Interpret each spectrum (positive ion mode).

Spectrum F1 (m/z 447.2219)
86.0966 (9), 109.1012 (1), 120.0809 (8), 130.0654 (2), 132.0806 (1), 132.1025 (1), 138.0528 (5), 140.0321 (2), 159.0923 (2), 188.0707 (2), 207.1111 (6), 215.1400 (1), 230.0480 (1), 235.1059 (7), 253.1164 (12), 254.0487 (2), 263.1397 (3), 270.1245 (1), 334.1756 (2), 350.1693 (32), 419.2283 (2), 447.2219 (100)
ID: Ion C20H32N4NaO6+, likely [M+Na]+ of C20H32N4O6; structure open. Class: Polypeptides. Observed at 2.3 min.
Peak formulas, by exact mass: 447.2219 = C20H32N4NaO6+ precursor; 419.2283 = C19H32N4NaO5+ (CO lost); 350.1693 = C15H25N3NaO5+ (C5H7NO lost); 263.1397 = C14H19N2O3+ (C6H13N2NaO3 lost); 253.1164 = C10H18N2NaO4+ (C10H14N2O2 lost); 235.1059 = C10H16N2NaO3+; 207.1111 = C9H16N2NaO2+; 188.0707 = C11H10NO2+; 159.0923 = C10H11N2+; 140.0321 = C4H7NNaO3+; 138.0528 = C5H9NNaO2+; 132.1025 = C6H14NO2+; 132.0806 = C9H10N+; 130.0654 = C9H8N+; 120.0809 = C8H10N+; 86.0966 = C5H12N+

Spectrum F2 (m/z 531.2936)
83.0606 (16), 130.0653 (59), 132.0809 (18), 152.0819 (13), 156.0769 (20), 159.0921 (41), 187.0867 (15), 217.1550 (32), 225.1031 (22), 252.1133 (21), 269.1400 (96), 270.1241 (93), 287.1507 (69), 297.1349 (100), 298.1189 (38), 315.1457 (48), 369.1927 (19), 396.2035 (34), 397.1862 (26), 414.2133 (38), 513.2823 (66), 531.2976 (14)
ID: Ion C26H39N6O6+, likely [M+H]+ of C26H38N6O6; structure open. Class: Polypeptides. Observed at 2.3 min.
Candidates for C26H38N6O6 [M+H]+, with the chance of each: CC(C)C(NC(=O)C(NC(=O)C(Cc1c[nH]c2ccccc12)NC(=O)C(N)CCC(N)=O)C(C)C)C(=O)O (in silico), p=0.21; other, p=0.79
Peak formulas, by exact mass: 531.2976 = C26H39N6O6+ precursor; 513.2823 = C26H37N6O5+ (H2O lost); 414.2133 = C21H28N5O4+ (C5H11NO2 lost); 397.1862 = C21H25N4O4+ (C5H14N2O2 lost); 396.2035 = C21H26N5O3+ (C5H13NO3 lost); 369.1927 = C20H25N4O3+ (C6H14N2O3 lost); 315.1457 = C16H19N4O3+; 298.1189 = C16H16N3O3+; 287.1507 = C15H19N4O2+; 270.1241 = C15H16N3O2+; 269.1400 = C15H17N4O+; 252.1133 = C15H14N3O+; 225.1031 = C14H13N2O+; 217.1550 = C10H21N2O3+; 187.0867 = C11H11N2O+; 159.0921 = C10H11N2+; 156.0769 = C6H10N3O2+; 152.0819 = C7H10N3O+; 132.0809 = C9H10N+; 130.0653 = C9H8N+; 83.0606 = C4H7N2+

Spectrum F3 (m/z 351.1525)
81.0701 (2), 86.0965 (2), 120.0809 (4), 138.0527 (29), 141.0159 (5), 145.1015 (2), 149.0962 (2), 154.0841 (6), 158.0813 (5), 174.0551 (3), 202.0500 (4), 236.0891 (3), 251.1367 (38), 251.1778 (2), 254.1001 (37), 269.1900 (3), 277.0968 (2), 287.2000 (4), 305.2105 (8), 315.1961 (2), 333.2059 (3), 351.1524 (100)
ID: Ion C15H24N2NaO6+, likely [M+Na]+ of C15H24N2O6; structure open. This ion alone may not settle the call. Observed at 2.3 min.
Peak formulas, by exact mass: 351.1524 = C15H24N2NaO6+ precursor; 254.1001 = C10H17NNaO5+ (C5H7NO lost); 251.1367 = C11H20N2NaO3+ (C4H4O3 lost); 236.0891 = C10H15NNaO4+ (C5H9NO2 lost); 174.0551 = C10H8NO2+ (C5H16NNaO4 lost); 158.0813 = C7H12NO3+ (C8H12NNaO3 lost); 154.0841 = C6H13NNaO2+ (C9H11NO4 lost); 149.0962 = C10H13O+; 145.1015 = C11H13+; 141.0159 = C4H6NaO4+; 138.0527 = C5H9NNaO2+; 120.0809 = C8H10N+; 86.0965 = C5H12N+; 81.0701 = C6H9+

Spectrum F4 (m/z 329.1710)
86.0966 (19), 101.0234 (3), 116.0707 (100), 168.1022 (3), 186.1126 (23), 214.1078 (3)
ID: Ion C15H25N2O6+, likely [M+H]+ of C15H24N2O6; structure open. Observed at 2.3 min.
Candidates for C15H24N2O6 [M+H]+, with the chance of each: CCC(C)C(NC(=O)CCC(=O)O)C(=O)N1CCCC1C(=O)O (in silico), p=0.16; CC(C)CC(NC(=O)CC(O)C=O)C(=O)N1CCCC1C(=O)O, p=0.05; other, p=0.79
Peak formulas, by exact mass: 186.1126 = C9H16NO3+ (C6H9NO3 lost); 116.0707 = C5H10NO2+; 86.0966 = C5H12N+

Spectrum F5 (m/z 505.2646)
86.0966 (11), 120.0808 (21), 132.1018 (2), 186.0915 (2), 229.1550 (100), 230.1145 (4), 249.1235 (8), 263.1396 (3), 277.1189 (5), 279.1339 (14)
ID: Ion C25H37N4O7+, likely [M+H]+ of C25H36N4O7; structure open. Observed at 2.3 min.
Candidates for C25H36N4O7 [M+H]+, with the chance of each: CCC(C)C(NC(=O)C1CCCN1C(=O)C(Cc1ccccc1)NC(=O)C(N)CCC(=O)O)C(=O)O (in silico), p=0.05; CCC(C)C(NC(=O)C1CCCN1C(=O)C(CCC(=O)O)NC(=O)C(N)Cc1ccccc1)C(=O)O (in silico), p=0.04; CC(C)CC(NC(=O)C1CCCN1C(=O)C(CCC(=O)O)NC(=O)C(N)Cc1ccccc1)C(=O)O (in silico), p=0.03; CC(C)CC(NC(=O)C1CCCN1C(=O)C(Cc1ccccc1)NC(=O)C(N)CCC(=O)O)C(=O)O (in silico), p=0.03; other, p=0.85
Peak formulas, by exact mass: 279.1339 = C14H19N2O4+; 277.1189 = C14H17N2O4+; 249.1235 = C13H17N2O3+; 229.1550 = C11H21N2O3+; 120.0808 = C8H10N+; 86.0966 = C5H12N+

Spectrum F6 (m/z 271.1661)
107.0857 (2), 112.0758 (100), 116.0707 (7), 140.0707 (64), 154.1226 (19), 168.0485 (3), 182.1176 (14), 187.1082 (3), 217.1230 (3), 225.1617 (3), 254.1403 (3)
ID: Ion C13H23N2O4+, likely [M+H]+ of C13H22N2O4; structure open. Observed at 2.3 min.
Peak formulas, by exact mass: 182.1176 = C10H16NO2+ (C3H7NO2 lost); 154.1226 = C9H16NO+ (C4H7NO3 lost); 140.0707 = C7H10NO2+ (C6H13NO2 lost); 116.0707 = C5H10NO2+ (C8H13NO2 lost); 112.0758 = C6H10NO+ (C7H13NO3 lost)

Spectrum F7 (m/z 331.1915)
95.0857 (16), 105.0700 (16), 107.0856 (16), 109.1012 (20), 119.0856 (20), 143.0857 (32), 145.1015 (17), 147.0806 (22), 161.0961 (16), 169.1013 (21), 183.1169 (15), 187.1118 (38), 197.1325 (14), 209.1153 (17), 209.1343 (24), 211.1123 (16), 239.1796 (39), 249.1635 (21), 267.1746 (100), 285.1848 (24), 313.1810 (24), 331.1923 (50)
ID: Ion formula C20H27O4+; adduct and structure open. Observed at 2.3 min.
Peak formulas, by exact mass: 331.1923 = C20H27O4+ precursor; 313.1810 = C20H25O3+ (H2O lost); 285.1848 = C19H25O2+ (CH2O2 lost); 267.1746 = C19H23O+ (CH2O2 + H2O lost); 249.1635 = C19H21+ (CH6O4 lost); 239.1796 = C18H23+ (C2H4O4 lost); 211.1123 = C15H15O+ (C5H12O3 lost); 197.1325 = C15H17+ (C5H10O4 lost); 187.1118 = C13H15O+ (C7H12O3 lost); 183.1169 = C14H15+ (C6H12O4 lost); 169.1013 = C13H13+ (C7H14O4 lost); 161.0961 = C11H13O+ (C9H14O3 lost); 147.0806 = C10H11O+ (C10H16O3 lost); 145.1015 = C11H13+ (C9H14O4 lost); 143.0857 = C11H11+ (C9H16O4 lost); 119.0856 = C9H11+; 109.1012 = C8H13+; 107.0856 = C8H11+; 105.0700 = C8H9+; 95.0857 = C7H11+

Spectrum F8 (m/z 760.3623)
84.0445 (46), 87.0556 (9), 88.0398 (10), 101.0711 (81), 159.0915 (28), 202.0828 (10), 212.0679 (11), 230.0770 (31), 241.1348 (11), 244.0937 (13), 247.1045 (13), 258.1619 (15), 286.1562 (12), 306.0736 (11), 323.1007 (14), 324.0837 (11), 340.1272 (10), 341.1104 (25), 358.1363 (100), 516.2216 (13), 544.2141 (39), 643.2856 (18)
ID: Ion C34H50N9O11+, likely [M+H]+ of C34H49N9O11; structure open. Class: Polypeptides. Observed at 2.3 min.
Candidates for C34H49N9O11 [M+H]+, with the chance of each: CC(C)C(NC(=O)C(NC(=O)C(Cc1c[nH]c2ccccc12)NC(=O)C(CCC(N)=O)NC(=O)C(CC(=O)O)NC(=O)C(N)CC(N)=O)C(C)C)C(=O)O (in silico), p=0.20; other, p=0.80
Peak formulas, by exact mass: 323.1007 = C14H11N8O2+; 286.1562 = C16H20N3O2+; 258.1619 = C17H22O2+•; 241.1348 = C15H17N2O+; 230.0770 = C8H12N3O5+; 202.0828 = C7H12N3O4+; 159.0915 = C10H11N2+; 101.0711 = C4H9N2O+; 88.0398 = C3H6NO2+; 87.0556 = C3H7N2O+; 84.0445 = C4H6NO+

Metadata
Sample origin: Mus musculus
MS platform: Q Exactive
This injection: material: feces
Data set: IHCair BSH mouse fecal QE
